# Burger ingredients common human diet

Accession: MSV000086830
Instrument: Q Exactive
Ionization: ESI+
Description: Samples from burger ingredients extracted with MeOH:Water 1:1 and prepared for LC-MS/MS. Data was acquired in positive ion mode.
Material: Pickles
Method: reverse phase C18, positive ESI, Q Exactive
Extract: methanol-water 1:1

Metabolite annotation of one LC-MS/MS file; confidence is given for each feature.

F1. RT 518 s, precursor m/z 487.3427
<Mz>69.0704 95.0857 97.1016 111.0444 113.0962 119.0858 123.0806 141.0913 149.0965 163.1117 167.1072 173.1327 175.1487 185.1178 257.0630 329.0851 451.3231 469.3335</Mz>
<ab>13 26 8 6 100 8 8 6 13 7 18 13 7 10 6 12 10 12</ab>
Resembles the [M+H-H2O]+ spectrum of Cucurbitacin IIb (CC(C)(O)CCC(=O)C(C)(O)C1C(O)CC2(C)C3CC=C4C(CC(O)C(O)C4(C)C)C3(C)C(=O)CC12C, m/z 503.3367); the precursor differs by -O. (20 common, 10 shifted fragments) Ion formula C30H47O5+. The link is tentative.
Peak assignments: 69.0704 = C5H9+; 95.0857 = C7H11+; 97.1016 = C7H13+; 111.0444 = C6H7O2+; 113.0962 = C7H13O+; 119.0858 = C9H11+; 123.0806 = C8H11O+; 141.0913 = C8H13O2+; 149.0965 = C10H13O+; 163.1117 = C11H15O+; 167.1072 = C10H15O2+; 173.1327 = C13H17+; 175.1487 = C13H19+; 185.1178 = C10H17O3+; 451.3231 = C30H43O3+ loss of 2 H2O; 469.3335 = C30H45O4+ loss of H2O

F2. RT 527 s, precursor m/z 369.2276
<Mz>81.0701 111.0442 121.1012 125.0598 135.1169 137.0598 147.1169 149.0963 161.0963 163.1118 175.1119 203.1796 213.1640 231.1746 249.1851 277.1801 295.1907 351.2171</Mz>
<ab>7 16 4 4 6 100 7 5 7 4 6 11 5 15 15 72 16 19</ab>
Ion formula C20H33O6+; adduct and structure open.
Peak assignments: 81.0701 = C6H9+; 111.0442 = C6H7O2+; 125.0598 = C7H9O2+; 137.0598 = C8H9O2+; 147.1169 = C11H15+; 149.0963 = C10H13O+; 161.0963 = C11H13O+; 163.1118 = C11H15O+; 175.1119 = C12H15O+; 203.1796 = C15H23+; 231.1746 = C16H23O+; 249.1851 = C16H25O2+; 277.1801 = C17H25O3+ loss of C3H8O3; 295.1907 = C17H27O4+ loss of C3H6O2; 351.2171 = C20H31O5+ loss of H2O

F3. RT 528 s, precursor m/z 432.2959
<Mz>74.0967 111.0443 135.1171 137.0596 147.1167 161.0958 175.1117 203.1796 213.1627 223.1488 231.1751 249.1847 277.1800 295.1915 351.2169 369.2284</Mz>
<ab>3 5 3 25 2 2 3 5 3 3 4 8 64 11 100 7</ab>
Unassigned.

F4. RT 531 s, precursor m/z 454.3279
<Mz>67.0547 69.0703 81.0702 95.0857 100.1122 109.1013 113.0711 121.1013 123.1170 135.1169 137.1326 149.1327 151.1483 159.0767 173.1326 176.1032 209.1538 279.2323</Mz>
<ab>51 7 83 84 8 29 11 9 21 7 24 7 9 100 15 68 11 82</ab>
Ion formula probably C24H44N3O5+.
Peak assignments: 67.0547 = C5H7+; 69.0703 = C5H9+; 81.0702 = C6H9+; 95.0857 = C7H11+; 100.1122 = C6H14N+; 109.1013 = C8H13+; 113.0711 = C5H9N2O+; 123.1170 = C9H15+; 137.1326 = C10H17+; 149.1327 = C11H17+; 151.1483 = C11H19+; 159.0767 = C6H11N2O3+; 173.1326 = C13H17+; 176.1032 = C6H14N3O3+; 209.1538 = C13H21O2+; 279.2323 = C18H31O2+

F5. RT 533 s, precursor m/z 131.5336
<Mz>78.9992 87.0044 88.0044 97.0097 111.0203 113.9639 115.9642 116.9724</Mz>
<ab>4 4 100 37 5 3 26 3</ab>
Unassigned.

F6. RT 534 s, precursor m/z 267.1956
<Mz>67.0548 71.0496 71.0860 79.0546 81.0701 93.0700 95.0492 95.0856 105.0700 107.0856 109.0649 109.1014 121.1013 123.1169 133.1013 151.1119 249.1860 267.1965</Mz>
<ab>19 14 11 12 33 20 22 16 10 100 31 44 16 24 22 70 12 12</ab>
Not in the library, but it fragments like FA 18:3;O offset by -28.0313 = -C2H4. 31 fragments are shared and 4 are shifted. Likely C16H26O3, observed as [M+H]+. Most simply C2H4 fewer (chain two carbons shorter), position undetermined. The formula is firmer than the structure.
Peak assignments: 67.0548 = C5H7+; 71.0496 = C4H7O+; 71.0860 = C5H11+; 79.0546 = C6H7+; 81.0701 = C6H9+; 93.0700 = C7H9+; 95.0492 = C6H7O+; 95.0856 = C7H11+; 105.0700 = C8H9+; 107.0856 = C8H11+; 109.0649 = C7H9O+; 109.1014 = C8H13+; 123.1169 = C9H15+; 151.1119 = C10H15O+; 249.1860 = C16H25O2+ loss of H2O; 267.1965 = C16H27O3+ (precursor)

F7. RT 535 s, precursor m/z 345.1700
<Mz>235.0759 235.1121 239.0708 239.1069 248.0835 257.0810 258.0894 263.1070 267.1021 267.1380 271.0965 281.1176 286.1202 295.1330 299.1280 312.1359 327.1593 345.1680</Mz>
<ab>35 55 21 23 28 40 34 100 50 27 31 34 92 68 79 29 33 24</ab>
Ion formula C20H25O5+; adduct and structure open.
Peak assignments: 235.1121 = C17H15O+; 239.1069 = C16H15O2+; 248.0835 = C17H12O2+•; 257.0810 = C15H13O4+ loss of C5H12O; 258.0894 = C15H14O4+•; 263.1070 = C18H15O2+ loss of C2H10O3; 267.1021 = C17H15O3+ loss of C3H10O2; 267.1380 = C18H19O2+ loss of C2H6O3; 271.0965 = C16H15O4+ loss of C4H10O; 281.1176 = C18H17O3+ loss of C2H8O2; 286.1202 = C17H18O4+•; 295.1330 = C19H19O3+ loss of CH6O2; 299.1280 = C18H19O4+ loss of C2H6O; 312.1359 = C19H20O4+•; 327.1593 = C20H23O4+ loss of H2O; 345.1680 = C20H25O5+ (precursor)

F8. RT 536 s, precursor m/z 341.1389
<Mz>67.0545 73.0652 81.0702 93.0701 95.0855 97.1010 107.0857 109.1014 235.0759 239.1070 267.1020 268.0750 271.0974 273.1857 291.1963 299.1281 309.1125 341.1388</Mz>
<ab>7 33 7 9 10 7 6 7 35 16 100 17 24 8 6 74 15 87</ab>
Ion formula C20H21O5+; adduct and structure open.
Peak assignments: 67.0545 = C5H7+; 73.0652 = C4H9O+; 81.0702 = C6H9+; 93.0701 = C7H9+; 95.0855 = C7H11+; 97.1010 = C7H13+; 107.0857 = C8H11+; 109.1014 = C8H13+; 235.0759 = C16H11O2+; 239.1070 = C16H15O2+; 267.1020 = C17H15O3+ loss of C3H6O2; 271.0974 = C16H15O4+ loss of C4H6O; 299.1281 = C18H19O4+ loss of C2H2O; 309.1125 = C19H17O4+ loss of CH4O; 341.1388 = C20H21O5+ (precursor)

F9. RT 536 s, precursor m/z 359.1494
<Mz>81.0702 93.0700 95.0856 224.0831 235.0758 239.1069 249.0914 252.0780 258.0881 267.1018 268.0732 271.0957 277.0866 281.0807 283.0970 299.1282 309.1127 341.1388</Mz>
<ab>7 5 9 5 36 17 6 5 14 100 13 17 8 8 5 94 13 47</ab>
C20H23O6+; most likely C20H22O6 as [M+H]+. No structure assigned.
Candidates for C20H22O6 [M+H]+, with the chance of each: COc1cc(CC2CO2)cc(-c2cc(CC3CO3)cc(OC)c2O)c1O (10%); COc1cc(C=CCO)cc(-c2cc(C=CCO)cc(OC)c2O)c1O (10%); other (80%)
Peak assignments: 81.0702 = C6H9+; 93.0700 = C7H9+; 95.0856 = C7H11+; 239.1069 = C16H15O2+; 249.0914 = C17H13O2+; 258.0881 = C15H14O4+•; 267.1018 = C17H15O3+ loss of C3H8O3; 268.0732 = C16H12O4+•; 271.0957 = C16H15O4+ loss of C4H8O2; 277.0866 = C18H13O3+ loss of C2H10O3; 281.0807 = C17H13O4+ loss of C3H10O2; 283.0970 = C17H15O4+ loss of C3H8O2; 299.1282 = C18H19O4+ loss of C2H4O2; 309.1127 = C19H17O4+ loss of CH6O2; 341.1388 = C20H21O5+ loss of H2O

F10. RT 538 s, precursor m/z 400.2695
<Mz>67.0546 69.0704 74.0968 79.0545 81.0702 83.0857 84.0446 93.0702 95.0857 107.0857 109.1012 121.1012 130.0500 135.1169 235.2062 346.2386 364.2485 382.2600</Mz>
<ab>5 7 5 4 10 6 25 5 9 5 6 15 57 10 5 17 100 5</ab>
Ion formula C21H38NO6+; adduct and structure open.
Candidates for C21H37NO6 [M+H]+, with the chance of each: O=C(O)C1CCC(=O)N1C(=O)CCCCCCCCCCCCCC(O)CO (in silico) (4%); CCCCCCC(O)C(O)CCCCCCCC(=O)N1C(=O)CCC1C(=O)O (in silico) (4%); O=C(O)C1CCC(=O)N1C(=O)CCCCCCCCC(O)CCCCCCO (in silico) (3%); other (89%)
Peak assignments: 67.0546 = C5H7+; 69.0704 = C5H9+; 74.0968 = C4H12N+; 79.0545 = C6H7+; 81.0702 = C6H9+; 83.0857 = C6H11+; 84.0446 = C4H6NO+; 93.0702 = C7H9+; 95.0857 = C7H11+; 107.0857 = C8H11+; 109.1012 = C8H13+; 130.0500 = C5H8NO3+; 235.2062 = C16H27O+; 346.2386 = C21H32NO3+ loss of 3 H2O; 364.2485 = C21H34NO4+ loss of 2 H2O; 382.2600 = C21H36NO5+ loss of H2O

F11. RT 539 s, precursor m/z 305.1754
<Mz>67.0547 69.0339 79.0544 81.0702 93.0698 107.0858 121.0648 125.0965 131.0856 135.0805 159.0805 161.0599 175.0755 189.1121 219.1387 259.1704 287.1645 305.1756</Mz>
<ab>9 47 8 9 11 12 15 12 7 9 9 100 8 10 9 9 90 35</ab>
Ion formula C18H25O4+; adduct and structure open.
Peak assignments: 67.0547 = C5H7+; 69.0339 = C4H5O+; 79.0544 = C6H7+; 81.0702 = C6H9+; 93.0698 = C7H9+; 107.0858 = C8H11+; 121.0648 = C8H9O+; 125.0965 = C8H13O+; 131.0856 = C10H11+; 135.0805 = C9H11O+; 159.0805 = C11H11O+; 161.0599 = C10H9O2+; 175.0755 = C11H11O2+; 189.1121 = C9H17O4+; 219.1387 = C14H19O2+ loss of C4H6O2; 259.1704 = C17H23O2+ loss of CH2O2; 287.1645 = C18H23O3+ loss of H2O; 305.1756 = C18H25O4+ (precursor)

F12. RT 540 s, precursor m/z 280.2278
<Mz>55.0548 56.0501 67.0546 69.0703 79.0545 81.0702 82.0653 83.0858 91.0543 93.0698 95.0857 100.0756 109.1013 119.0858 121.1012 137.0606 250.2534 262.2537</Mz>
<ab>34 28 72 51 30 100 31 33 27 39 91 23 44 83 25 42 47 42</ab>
Ion formula probably C17H30NO2+.
Peak assignments: 55.0548 = C4H7+; 56.0501 = C3H6N+; 67.0546 = C5H7+; 69.0703 = C5H9+; 79.0545 = C6H7+; 81.0702 = C6H9+; 82.0653 = C5H8N+; 83.0858 = C6H11+; 91.0543 = C7H7+; 93.0698 = C7H9+; 95.0857 = C7H11+; 100.0756 = C5H10NO+; 109.1013 = C8H13+; 119.0858 = C9H11+; 137.0606 = C8H9O2+

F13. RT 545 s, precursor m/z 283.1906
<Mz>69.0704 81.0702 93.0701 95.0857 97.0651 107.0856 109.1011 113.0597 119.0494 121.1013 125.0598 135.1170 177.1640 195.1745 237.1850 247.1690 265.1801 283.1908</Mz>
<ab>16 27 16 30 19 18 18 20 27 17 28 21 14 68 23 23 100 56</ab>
Ion formula C16H27O4+; adduct and structure open.
Peak assignments: 69.0704 = C5H9+; 81.0702 = C6H9+; 93.0701 = C7H9+; 95.0857 = C7H11+; 97.0651 = C6H9O+; 107.0856 = C8H11+; 109.1011 = C8H13+; 113.0597 = C6H9O2+; 119.0494 = C8H7O+; 125.0598 = C7H9O2+; 177.1640 = C13H21+; 195.1745 = C13H23O+ loss of C3H4O3; 237.1850 = C15H25O2+ loss of CH2O2; 247.1690 = C16H23O2+ loss of 2 H2O; 265.1801 = C16H25O3+ loss of H2O; 283.1908 = C16H27O4+ (precursor)

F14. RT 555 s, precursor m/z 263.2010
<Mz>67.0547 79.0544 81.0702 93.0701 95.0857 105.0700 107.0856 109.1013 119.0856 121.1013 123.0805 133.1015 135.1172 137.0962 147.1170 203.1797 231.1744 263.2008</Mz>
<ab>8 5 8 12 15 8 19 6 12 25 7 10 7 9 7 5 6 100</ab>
Ion formula C17H27O2+; adduct and structure open.
Peak assignments: 67.0547 = C5H7+; 79.0544 = C6H7+; 81.0702 = C6H9+; 93.0701 = C7H9+; 95.0857 = C7H11+; 105.0700 = C8H9+; 107.0856 = C8H11+; 109.1013 = C8H13+; 119.0856 = C9H11+; 123.0805 = C8H11O+; 137.0962 = C9H13O+; 147.1170 = C11H15+; 203.1797 = C15H23+ loss of C2H4O2; 231.1744 = C16H23O+ loss of CH4O; 263.2008 = C17H27O2+ (precursor)

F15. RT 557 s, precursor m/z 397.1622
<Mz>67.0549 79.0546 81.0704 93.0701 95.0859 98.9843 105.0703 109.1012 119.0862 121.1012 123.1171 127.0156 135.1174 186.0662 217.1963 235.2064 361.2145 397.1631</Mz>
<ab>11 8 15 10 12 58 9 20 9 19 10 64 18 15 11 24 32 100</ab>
C21H26NaO6+; most likely C21H26O6 as [M+Na]+. No structure assigned.
Peak assignments: 67.0549 = C5H7+; 79.0546 = C6H7+; 81.0704 = C6H9+; 93.0701 = C7H9+; 95.0859 = C7H11+; 105.0703 = C8H9+; 109.1012 = C8H13+; 119.0862 = C9H11+; 123.1171 = C9H15+; 127.0156 = C7H4NaO+; 186.0662 = C10H11NaO2+•; 397.1631 = C21H26NaO6+ (precursor)

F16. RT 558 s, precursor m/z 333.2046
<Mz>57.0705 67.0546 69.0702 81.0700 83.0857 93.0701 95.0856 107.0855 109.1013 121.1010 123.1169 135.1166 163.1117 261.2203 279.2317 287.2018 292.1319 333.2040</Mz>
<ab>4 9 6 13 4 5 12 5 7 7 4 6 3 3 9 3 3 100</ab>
Ion formula C18H30NaO4+; adduct and structure open. Another ion of the same compound would help confirm this.
Peak assignments: 57.0705 = C4H9+; 67.0546 = C5H7+; 69.0702 = C5H9+; 81.0700 = C6H9+; 83.0857 = C6H11+; 93.0701 = C7H9+; 95.0856 = C7H11+; 107.0855 = C8H11+; 109.1013 = C8H13+; 123.1169 = C9H15+; 163.1117 = C11H15O+; 261.2203 = C16H30NaO+ loss of C2O3; 333.2040 = C18H30NaO4+ (precursor)

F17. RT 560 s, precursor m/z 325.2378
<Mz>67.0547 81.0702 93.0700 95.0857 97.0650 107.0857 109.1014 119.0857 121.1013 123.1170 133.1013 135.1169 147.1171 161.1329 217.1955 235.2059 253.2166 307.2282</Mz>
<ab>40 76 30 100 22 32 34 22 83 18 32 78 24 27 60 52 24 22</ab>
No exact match. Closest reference: Nephrosteranic acid, CCCCCCCCCCCC1OC(=O)C(C)C1C(=O)O ([M+H]+ 299.2217), shifted by +26.0157 (+C2H2). (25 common, 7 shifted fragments) So [M+H]+ of C19H32O4. Reads as C2H2 more (two carbons and a double bond). The formula is firmer than the structure.
Peak assignments: 67.0547 = C5H7+; 81.0702 = C6H9+; 93.0700 = C7H9+; 95.0857 = C7H11+; 97.0650 = C6H9O+; 107.0857 = C8H11+; 109.1014 = C8H13+; 119.0857 = C9H11+; 123.1170 = C9H15+; 147.1171 = C11H15+; 161.1329 = C12H17+; 217.1955 = C16H25+; 235.2059 = C16H27O+ loss of C3H6O3; 307.2282 = C19H31O3+ loss of H2O

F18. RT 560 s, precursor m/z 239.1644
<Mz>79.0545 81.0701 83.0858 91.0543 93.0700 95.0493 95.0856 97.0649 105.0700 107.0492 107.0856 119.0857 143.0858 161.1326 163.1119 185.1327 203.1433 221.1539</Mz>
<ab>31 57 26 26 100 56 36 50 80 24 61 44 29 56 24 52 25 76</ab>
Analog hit: FA 18:2;O3 | [M+H-2H2O]+ | delta -54.0470 | -C4H6. 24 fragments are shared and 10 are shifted. That gives C14H23O3+. The scaffold is a hypothesis.
Peak assignments: 79.0545 = C6H7+; 81.0701 = C6H9+; 83.0858 = C6H11+; 91.0543 = C7H7+; 93.0700 = C7H9+; 95.0493 = C6H7O+; 95.0856 = C7H11+; 97.0649 = C6H9O+; 105.0700 = C8H9+; 107.0492 = C7H7O+; 107.0856 = C8H11+; 119.0857 = C9H11+; 161.1326 = C12H17+ loss of C2H6O3; 163.1119 = C11H15O+ loss of C3H8O2; 185.1327 = C14H17+ loss of 3 H2O; 203.1433 = C14H19O+ loss of 2 H2O; 221.1539 = C14H21O2+ loss of H2O

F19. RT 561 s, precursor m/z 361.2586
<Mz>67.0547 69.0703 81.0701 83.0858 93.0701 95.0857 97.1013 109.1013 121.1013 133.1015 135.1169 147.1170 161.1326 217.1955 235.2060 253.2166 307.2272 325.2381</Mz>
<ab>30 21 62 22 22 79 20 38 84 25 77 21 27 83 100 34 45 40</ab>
C19H37O6+; most likely C19H36O6 as [M+H]+. No structure assigned.
Peak assignments: 67.0547 = C5H7+; 69.0703 = C5H9+; 81.0701 = C6H9+; 83.0858 = C6H11+; 93.0701 = C7H9+; 95.0857 = C7H11+; 97.1013 = C7H13+; 109.1013 = C8H13+; 147.1170 = C11H15+; 161.1326 = C12H17+; 217.1955 = C16H25+; 235.2060 = C16H27O+; 253.2166 = C16H29O2+; 307.2272 = C19H31O3+ loss of 3 H2O; 325.2381 = C19H33O4+ loss of 2 H2O

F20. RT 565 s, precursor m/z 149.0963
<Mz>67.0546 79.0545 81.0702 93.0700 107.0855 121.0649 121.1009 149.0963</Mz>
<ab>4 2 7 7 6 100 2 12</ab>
Ion formula C10H13O+; adduct and structure open.
Peak assignments: 81.0702 = C6H9+ loss of C4H4O; 93.0700 = C7H9+ loss of C3H4O; 107.0855 = C8H11+ loss of C2H2O; 121.0649 = C8H9O+ loss of C2H4; 149.0963 = C10H13O+ (precursor)

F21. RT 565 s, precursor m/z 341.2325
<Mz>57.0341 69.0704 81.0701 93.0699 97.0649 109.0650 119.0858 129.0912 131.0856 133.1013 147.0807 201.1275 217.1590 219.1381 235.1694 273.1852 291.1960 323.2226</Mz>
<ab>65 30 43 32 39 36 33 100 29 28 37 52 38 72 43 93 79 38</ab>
Ion formula C19H33O5+; adduct and structure open.
Peak assignments: 57.0341 = C3H5O+; 69.0704 = C5H9+; 81.0701 = C6H9+; 93.0699 = C7H9+; 97.0649 = C6H9O+; 109.0650 = C7H9O+; 119.0858 = C9H11+; 129.0912 = C7H13O2+; 131.0856 = C10H11+; 147.0807 = C10H11O+; 235.1694 = C15H23O2+; 273.1852 = C18H25O2+ loss of CH8O3; 291.1960 = C18H27O3+ loss of CH6O2; 323.2226 = C19H31O4+ loss of H2O

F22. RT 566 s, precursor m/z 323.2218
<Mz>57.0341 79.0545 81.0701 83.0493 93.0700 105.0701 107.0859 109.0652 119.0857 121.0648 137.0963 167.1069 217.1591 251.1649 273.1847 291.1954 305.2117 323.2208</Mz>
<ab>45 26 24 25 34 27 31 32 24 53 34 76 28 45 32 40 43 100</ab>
Ion formula C19H31O4+; adduct and structure open.
Peak assignments: 57.0341 = C3H5O+; 79.0545 = C6H7+; 81.0701 = C6H9+; 83.0493 = C5H7O+; 93.0700 = C7H9+; 105.0701 = C8H9+; 107.0859 = C8H11+; 109.0652 = C7H9O+; 119.0857 = C9H11+; 121.0648 = C8H9O+; 137.0963 = C9H13O+; 167.1069 = C10H15O2+; 217.1591 = C15H21O+; 251.1649 = C15H23O3+ loss of C4H8O; 273.1847 = C18H25O2+ loss of CH6O2; 291.1954 = C18H27O3+ loss of CH4O; 305.2117 = C19H29O3+ loss of H2O; 323.2208 = C19H31O4+ (precursor)

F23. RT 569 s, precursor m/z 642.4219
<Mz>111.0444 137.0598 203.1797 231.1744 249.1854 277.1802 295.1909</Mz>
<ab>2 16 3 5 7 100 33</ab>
Ion formula C34H60NO10+; adduct and structure open. Another ion of the same compound would help confirm this.
Peak assignments: 137.0598 = C8H9O2+; 231.1744 = C16H23O+; 249.1854 = C16H25O2+; 277.1802 = C17H25O3+; 295.1909 = C17H27O4+

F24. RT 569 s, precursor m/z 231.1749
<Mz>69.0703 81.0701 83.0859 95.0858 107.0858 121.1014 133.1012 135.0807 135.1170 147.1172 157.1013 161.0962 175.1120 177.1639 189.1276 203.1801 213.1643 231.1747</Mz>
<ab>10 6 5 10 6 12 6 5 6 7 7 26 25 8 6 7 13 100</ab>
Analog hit: Nootkatone | C=C(C)C1CCC2=CC(=O)CC(C)C2(C)C1 | [M+H]+ | delta +12.0000 | +C. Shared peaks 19, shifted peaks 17. So [M+H]+ of C16H22O. Treat the relationship as a lead only.
Peak assignments: 69.0703 = C5H9+; 81.0701 = C6H9+; 83.0859 = C6H11+; 95.0858 = C7H11+; 107.0858 = C8H11+; 135.0807 = C9H11O+ loss of C7H12; 147.1172 = C11H15+ loss of C5H8O; 157.1013 = C12H13+ loss of C4H10O; 161.0962 = C11H13O+ loss of C5H10; 175.1120 = C12H15O+ loss of C4H8; 177.1639 = C13H21+ loss of C3H2O; 189.1276 = C13H17O+ loss of C3H6; 203.1801 = C15H23+ loss of CO; 213.1643 = C16H21+ loss of H2O; 231.1747 = C16H23O+ (precursor)

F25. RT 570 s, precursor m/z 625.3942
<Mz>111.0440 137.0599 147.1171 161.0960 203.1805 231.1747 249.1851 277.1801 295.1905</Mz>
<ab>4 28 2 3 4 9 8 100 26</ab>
Ion formula C34H57O10+; adduct and structure open.
Candidates for C17H28O5 [2M+H]+, with the chance of each: 11-(2-hydroxy-3,4-dimethyl-5-oxofuran-2-yl)undecanoic acid, CC1=C(C)C(O)(CCCCCCCCCCC(=O)O)OC1=O (30%); CCCCCCCCCCC(O)C1OC(=O)C(C)=C1C(=O)O (in silico) (4%); other (66%)
Peak assignments: 137.0599 = C8H9O2+; 203.1805 = C15H23+; 231.1747 = C16H23O+; 249.1851 = C16H25O2+; 277.1801 = C17H25O3+; 295.1905 = C17H27O4+

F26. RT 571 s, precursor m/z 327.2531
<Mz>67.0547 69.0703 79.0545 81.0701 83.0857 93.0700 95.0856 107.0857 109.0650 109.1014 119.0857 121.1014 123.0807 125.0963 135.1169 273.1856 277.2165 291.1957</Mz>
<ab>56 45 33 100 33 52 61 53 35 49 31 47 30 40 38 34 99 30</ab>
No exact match. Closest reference: FA 18:1;O methyl ester ([M+H-H2O]+ 295.2632), shifted by +31.9898 (+O2). (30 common, 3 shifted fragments) That gives C19H35O4+. The link is tentative.
Peak assignments: 67.0547 = C5H7+; 69.0703 = C5H9+; 79.0545 = C6H7+; 81.0701 = C6H9+; 83.0857 = C6H11+; 93.0700 = C7H9+; 95.0856 = C7H11+; 107.0857 = C8H11+; 109.1014 = C8H13+; 119.0857 = C9H11+; 125.0963 = C8H13O+; 277.2165 = C18H29O2+ loss of CH6O2

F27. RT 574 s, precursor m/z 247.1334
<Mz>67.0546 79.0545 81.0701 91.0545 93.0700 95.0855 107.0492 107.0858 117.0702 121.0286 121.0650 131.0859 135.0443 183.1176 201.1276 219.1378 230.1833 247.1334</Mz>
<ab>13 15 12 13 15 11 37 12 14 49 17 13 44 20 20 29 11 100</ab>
Ion formula probably C15H19O3+.
Peak assignments: 67.0546 = C5H7+; 79.0545 = C6H7+; 81.0701 = C6H9+; 91.0545 = C7H7+; 93.0700 = C7H9+; 95.0855 = C7H11+; 107.0492 = C7H7O+; 107.0858 = C8H11+; 117.0702 = C9H9+; 121.0286 = C7H5O2+; 121.0650 = C8H9O+; 131.0859 = C10H11+; 135.0443 = C8H7O2+; 183.1176 = C14H15+ loss of CH2O2 + H2O; 201.1276 = C14H17O+ loss of CH2O2; 219.1378 = C14H19O2+ loss of CO; 247.1334 = C15H19O3+ (precursor)

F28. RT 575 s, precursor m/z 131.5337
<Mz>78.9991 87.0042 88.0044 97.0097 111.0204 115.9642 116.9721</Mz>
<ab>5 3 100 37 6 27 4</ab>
Unassigned.

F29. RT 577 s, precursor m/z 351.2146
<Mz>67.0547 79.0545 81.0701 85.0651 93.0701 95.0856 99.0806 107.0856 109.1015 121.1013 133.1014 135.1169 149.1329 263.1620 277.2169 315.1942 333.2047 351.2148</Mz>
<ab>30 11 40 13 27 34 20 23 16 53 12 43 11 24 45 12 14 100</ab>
C18H32NaO5+; most likely C18H32O5 as [M+Na]+. No structure assigned.
Peak assignments: 67.0547 = C5H7+; 79.0545 = C6H7+; 81.0701 = C6H9+; 85.0651 = C5H9O+; 93.0701 = C7H9+; 95.0856 = C7H11+; 99.0806 = C6H11O+; 107.0856 = C8H11+; 109.1015 = C8H13+; 149.1329 = C11H17+; 263.1620 = C14H24NaO3+ loss of C4H8O2; 277.2169 = C18H29O2+ loss of H3NaO3; 333.2047 = C18H30NaO4+ loss of H2O; 351.2148 = C18H32NaO5+ (precursor)
